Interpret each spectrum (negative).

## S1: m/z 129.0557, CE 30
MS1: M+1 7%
58.9939/2%, 85.0295/84% "C4H5O2- (loss of C2H4O)", 85.0659/3%, 86.0329/3%, 129.0558/100% "C6H9O3- (precursor)"
-> Composition C6H9O3-; not identified further. tR 0.8 min.

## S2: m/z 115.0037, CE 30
71.0138/100% "C3H3O2- (loss of CO2)", 115.0038/16% "C4H3O4- (precursor)"
-> Composition C4H3O4-; not identified further. tR 0.8 min.

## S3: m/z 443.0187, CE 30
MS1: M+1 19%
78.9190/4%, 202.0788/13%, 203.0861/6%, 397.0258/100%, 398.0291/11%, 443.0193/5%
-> Not annotated. tR 0.9 min.

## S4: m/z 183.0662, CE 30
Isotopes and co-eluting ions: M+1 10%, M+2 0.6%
112.9609/4%, 139.0762/100% "C8H11O2- (loss of CO2)", 140.0792/4%, 183.0659/93% "C9H11O4- (precursor)"
-> Ion C9H11O4-, likely [M-H]- of C9H12O4; structure open. tR 0.9 min.

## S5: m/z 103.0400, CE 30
41.9989/11%, 59.0138/100% "C2H3O2- (loss of C2H4O)", 60.0090/36%, 61.9886/12%, 73.0294/10% "C3H5O2- (loss of CH2O)", 76.0068/15%, 86.0403/8%, 103.0403/21% "C4H7O3- (precursor)"
-> Composition C4H7O3-; not identified further. tR 0.9 min.

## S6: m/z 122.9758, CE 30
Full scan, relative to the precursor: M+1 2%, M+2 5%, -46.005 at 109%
44.9983/1%, 59.0138/2% "C2H3O2- (loss of O2S)", 64.9702/2% "HO2S- (loss of C2H2O2)", 79.9574/32%, 81.0460/1%, 94.9809/41% "CH3O3S- (loss of CO)", 122.9758/100% "C2H3O4S- (precursor)"
-> Composition C2H3O4S-; not identified further. Likely class: Organic sulfonic acids and derivatives. tR 0.9 min.

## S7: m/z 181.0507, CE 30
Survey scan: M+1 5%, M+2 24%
41.9985/2%, 65.0397/7% "C5H5-", 71.0139/12% "C3H3O2-", 78.9187/5%, 80.9171/4%, 94.0297/2%, 99.9258/5%, 109.0293/17% "C6H5O2- (loss of C3H4O2)", 111.0196/2%, 115.0037/70% "C4H3O4- (loss of C5H6)", 116.0064/2%, 137.0363/3%, 137.0608/54% "C8H9O2- (loss of CO2)", 152.0355/5%, 159.0094/4%, 181.0505/100% "C9H9O4- (precursor)"
-> Ion C9H9O4-, likely [M-H]- of C9H10O4; structure open. tR 0.9 min.
Structure candidates for C9H10O4 [M-H]-, most likely first: O=C(O)C1C2C=CC(C2)C1C(=O)O (0.35); bicyclo[2.2.1]hept-5-ene-1,3-dicarboxylic acid, O=C(O)C1CC2(C(=O)O)C=CC1C2 (0.04); other (0.61)

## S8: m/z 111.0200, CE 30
41.0033/2% "C2HO- (loss of C2H2N2O)", 41.0146/15%, 41.9985/61% "CNO- (loss of C3H3NO)", 45.9595/2%, 55.0188/3% "C3H3O- (loss of CN2O)", 63.9622/2%, 64.0067/2%, 66.0096/3%, 66.0350/4%, 67.0190/3%, 67.0300/4% "C3H3N2- (loss of CO2)", 68.0143/12% "C3H2NO- (loss of HNCO)", 68.0254/20%, 69.0094/8% "C2HN2O- (loss of C2H2O)", 79.9574/2%, 80.9650/3%, 82.0305/2%, 83.0138/3%, 83.0504/4%, 84.0090/3% "C3H2NO2- (loss of HCN)", 84.0202/5%, 84.0451/3%, 85.0044/3% "C2HN2O2- (loss of C2H2)", 92.9659/2%, 95.9346/2%, 111.0200/100% "C4H3N2O2- (precursor)"
-> Ion C4H3N2O2-, likely [M-H]- of C4H4N2O2; structure open. tR 0.9 min.
Structure candidates for C4H4N2O2 [M-H]-, most likely first: Uracil, O=c1cc[nH]c(=O)[nH]1 (0.19); 4-hydroxy-1H-pyrimidin-6-one, O=c1cc(O)nc[nH]1 (0.11); other (0.70)

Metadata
Acquired on: Thermo Orbitrap Exploris 120
Study design: Untargeted metabolomics of wild-type and CRISPR TIGAR-knockout HT-29 Cl.16E goblet-like colon cells grown in bicarbonate-free DMEM with dialyzed serum. The design compares knockout with wild type, three biological replicates each, to see effects on the pentose phosphate pathway.
Run type: pooled QC
Sample: chromatography: HILIC; ACQUITY UPLC BEH Amide (150 x 2.1 mm, 1.7 μm); material: Tumor cells
Study: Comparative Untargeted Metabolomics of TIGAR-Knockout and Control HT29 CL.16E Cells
